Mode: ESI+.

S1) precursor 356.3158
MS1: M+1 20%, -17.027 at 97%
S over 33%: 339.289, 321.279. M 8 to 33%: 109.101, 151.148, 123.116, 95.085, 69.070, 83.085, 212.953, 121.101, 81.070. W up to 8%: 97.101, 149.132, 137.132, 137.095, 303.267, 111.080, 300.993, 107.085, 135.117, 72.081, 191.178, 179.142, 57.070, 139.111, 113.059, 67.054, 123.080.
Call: Ion C21H42NO3+, likely [M+NH4]+ of C21H38O3; structure open. Confidence 0.91. tR 4.5 min. Energy setting: 32.
Peaks:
339.289 = C21H39O3+ (loss of NH3)
321.279 = C21H37O2+ (loss of H2O + NH3)
303.267 = C21H35O+ (loss of 2 H2O + NH3)
191.178 = C14H23+
179.142 = C12H19O+
151.148 = C11H19+
149.132 = C11H17+
139.111 = C9H15O+
137.132 = C10H17+
137.095 = C9H13O+
135.117 = C10H15+
113.059 = C6H9O2+
111.080 = C7H11O+
109.101 = C8H13+
107.085 = C8H11+
97.101 = C7H13+
95.085 = C7H11+
83.085 = C6H11+
81.070 = C6H9+
69.070 = C5H9+
67.054 = C5H7+
57.070 = C4H9+

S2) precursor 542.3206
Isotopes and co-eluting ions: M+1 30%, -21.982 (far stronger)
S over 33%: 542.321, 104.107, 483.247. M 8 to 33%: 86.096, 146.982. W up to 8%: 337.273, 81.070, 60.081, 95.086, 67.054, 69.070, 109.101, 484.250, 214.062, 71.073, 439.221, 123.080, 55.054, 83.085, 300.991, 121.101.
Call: Ion C26H50NNaO7P+, likely [M+Na]+ of C26H50NO7P; structure open. Confidence 0.99. tR 4.5 min. Energy setting: 32.
Peaks:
542.321 = precursor
483.247 = C23H41NaO7P+ (loss of C3H9N)
146.982 = C2H5NaO4P+
104.107 = C5H14NO+
86.096 = C5H12N+
81.070 = C6H9+

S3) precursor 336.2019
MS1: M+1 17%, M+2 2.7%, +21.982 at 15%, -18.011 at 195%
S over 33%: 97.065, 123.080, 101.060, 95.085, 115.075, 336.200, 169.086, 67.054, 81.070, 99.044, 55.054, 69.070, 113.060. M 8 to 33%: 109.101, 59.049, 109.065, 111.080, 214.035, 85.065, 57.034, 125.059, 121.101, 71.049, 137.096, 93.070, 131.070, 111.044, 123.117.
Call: The ion is C15H30NO7+. Confidence 0.98. tR 4.5 min. Energy setting: 32.
Peaks:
336.200 = precursor
169.086 = C9H13O3+
137.096 = C9H13O+
131.070 = C6H11O3+
125.059 = C7H9O2+
115.075 = C6H11O2+
113.060 = C6H9O2+
111.080 = C7H11O+
111.044 = C6H7O2+
109.101 = C8H13+
109.065 = C7H9O+
101.060 = C5H9O2+
99.044 = C5H7O2+
97.065 = C6H9O+
95.085 = C7H11+
93.070 = C7H9+
85.065 = C5H9O+
81.070 = C6H9+
71.049 = C4H7O+
69.070 = C5H9+
67.054 = C5H7+
59.049 = C3H7O+
57.034 = C3H5O+
55.054 = C4H7+

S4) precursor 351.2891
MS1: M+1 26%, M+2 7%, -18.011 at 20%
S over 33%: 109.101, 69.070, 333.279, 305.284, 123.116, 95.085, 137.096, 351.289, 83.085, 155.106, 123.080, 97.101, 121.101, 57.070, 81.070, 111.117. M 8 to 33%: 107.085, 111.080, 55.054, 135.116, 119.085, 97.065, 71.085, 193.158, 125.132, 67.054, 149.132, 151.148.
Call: The ion is C22H39O3+. Confidence 0.97. tR 4.6 min. Energy setting: 32.
Peaks:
351.289 = precursor
333.279 = C22H37O2+ (loss of H2O)
305.284 = C21H37O+ (loss of CH2O2)
193.158 = C13H21O+
155.106 = C9H15O2+
151.148 = C11H19+
149.132 = C11H17+
137.096 = C9H13O+
135.116 = C10H15+
125.132 = C9H17+
119.085 = C9H11+
111.117 = C8H15+
111.080 = C7H11O+
109.101 = C8H13+
107.085 = C8H11+
97.101 = C7H13+
97.065 = C6H9O+
95.085 = C7H11+
83.085 = C6H11+
81.070 = C6H9+
71.085 = C5H11+
69.070 = C5H9+
67.054 = C5H7+
57.070 = C4H9+
55.054 = C4H7+

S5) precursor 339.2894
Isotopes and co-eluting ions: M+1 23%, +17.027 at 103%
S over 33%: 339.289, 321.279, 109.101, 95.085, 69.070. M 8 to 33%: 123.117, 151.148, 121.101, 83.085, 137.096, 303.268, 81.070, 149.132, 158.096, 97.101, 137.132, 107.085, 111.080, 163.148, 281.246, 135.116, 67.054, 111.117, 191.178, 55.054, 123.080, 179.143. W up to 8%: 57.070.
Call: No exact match. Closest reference: FA 18:1 ([M+H]+ 283.2632), shifted by +56.0262 (+C3H4O). (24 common, 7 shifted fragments) Formula C21H38O3, [M+H]+. The scaffold is a hypothesis. Co-elutes with S1, which gives this ion as a fragment: possibly formed in the source. tR 4.5 min. Energy setting: 32.
Peaks:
339.289 = precursor
321.279 = C21H37O2+ (loss of H2O)
303.268 = C21H35O+ (loss of 2 H2O)
191.178 = C14H23+
179.143 = C12H19O+
163.148 = C12H19+
151.148 = C11H19+
149.132 = C11H17+
137.132 = C10H17+
137.096 = C9H13O+
135.116 = C10H15+
111.117 = C8H15+
111.080 = C7H11O+
109.101 = C8H13+
107.085 = C8H11+
97.101 = C7H13+
95.085 = C7H11+
83.085 = C6H11+
81.070 = C6H9+
69.070 = C5H9+
67.054 = C5H7+
57.070 = C4H9+
55.054 = C4H7+

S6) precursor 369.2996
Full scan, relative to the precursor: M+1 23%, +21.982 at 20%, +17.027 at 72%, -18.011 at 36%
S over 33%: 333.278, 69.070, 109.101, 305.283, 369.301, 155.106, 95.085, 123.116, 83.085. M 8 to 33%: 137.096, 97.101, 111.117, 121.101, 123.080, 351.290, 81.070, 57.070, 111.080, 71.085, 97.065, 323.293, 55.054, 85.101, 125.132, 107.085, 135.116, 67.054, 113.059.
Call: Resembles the [M+H]+ spectrum of FA 18:2 (m/z 281.2475); the precursor differs by +C4H8O2. (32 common, 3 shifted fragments) Ion C22H41O4+, neutral C22H40O4. Treat the relationship as a lead only. tR 4.5 min. Energy setting: 32.
Peaks:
369.301 = precursor
351.290 = C22H39O3+ (loss of H2O)
333.278 = C22H37O2+ (loss of 2 H2O)
155.106 = C9H15O2+
137.096 = C9H13O+
135.116 = C10H15+
125.132 = C9H17+
111.117 = C8H15+
111.080 = C7H11O+
109.101 = C8H13+
107.085 = C8H11+
97.101 = C7H13+
97.065 = C6H9O+
95.085 = C7H11+
85.101 = C6H13+
83.085 = C6H11+
81.070 = C6H9+
71.085 = C5H11+
69.070 = C5H9+
67.054 = C5H7+
57.070 = C4H9+

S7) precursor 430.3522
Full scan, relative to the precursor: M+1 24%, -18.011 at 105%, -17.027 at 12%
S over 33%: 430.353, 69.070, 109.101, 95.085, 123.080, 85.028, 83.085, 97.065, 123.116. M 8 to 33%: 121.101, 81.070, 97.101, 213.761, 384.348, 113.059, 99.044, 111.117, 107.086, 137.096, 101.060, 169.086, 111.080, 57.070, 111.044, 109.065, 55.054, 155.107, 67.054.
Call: The ion is C24H48NO5+. Confidence 0.92. tR 4.6 min. Energy setting: 32.
Peaks:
430.353 = precursor
384.348 = C23H46NO3+ (loss of CH2O2)
169.086 = C9H13O3+
155.107 = C9H15O2+
137.096 = C9H13O+
113.059 = C6H9O2+
111.117 = C8H15+
111.080 = C7H11O+
111.044 = C6H7O2+
109.101 = C8H13+
109.065 = C7H9O+
107.086 = C8H11+
101.060 = C5H9O2+
99.044 = C5H7O2+
97.101 = C7H13+
97.065 = C6H9O+
95.085 = C7H11+
85.028 = C4H5O2+
83.085 = C6H11+
81.070 = C6H9+
69.070 = C5H9+
67.054 = C5H7+
57.070 = C4H9+
55.054 = C4H7+

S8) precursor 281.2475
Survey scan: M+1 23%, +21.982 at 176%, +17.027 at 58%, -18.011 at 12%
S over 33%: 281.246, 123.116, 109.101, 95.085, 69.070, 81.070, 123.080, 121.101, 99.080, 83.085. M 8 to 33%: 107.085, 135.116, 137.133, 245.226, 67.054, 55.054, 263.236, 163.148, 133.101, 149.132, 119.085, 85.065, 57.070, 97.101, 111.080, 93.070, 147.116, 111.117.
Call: The ion is C18H33O2+. Confidence 1.00. tR 4.5 min. Energy setting: 32.
Peaks:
281.246 = precursor
263.236 = C18H31O+ (loss of H2O)
245.226 = C18H29+ (loss of 2 H2O)
163.148 = C12H19+
149.132 = C11H17+
147.116 = C11H15+
137.133 = C10H17+
135.116 = C10H15+
133.101 = C10H13+
119.085 = C9H11+
111.117 = C8H15+
111.080 = C7H11O+
109.101 = C8H13+
107.085 = C8H11+
99.080 = C6H11O+
97.101 = C7H13+
95.085 = C7H11+
93.070 = C7H9+
85.065 = C5H9O+
83.085 = C6H11+
81.070 = C6H9+
69.070 = C5H9+
67.054 = C5H7+
57.070 = C4H9+
55.054 = C4H7+

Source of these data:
Organism or sample type: Mus musculus
Instrument: Thermo Q Exactive HF hybrid Orbitrap
Material: liver
Medium: standard chow diet
Data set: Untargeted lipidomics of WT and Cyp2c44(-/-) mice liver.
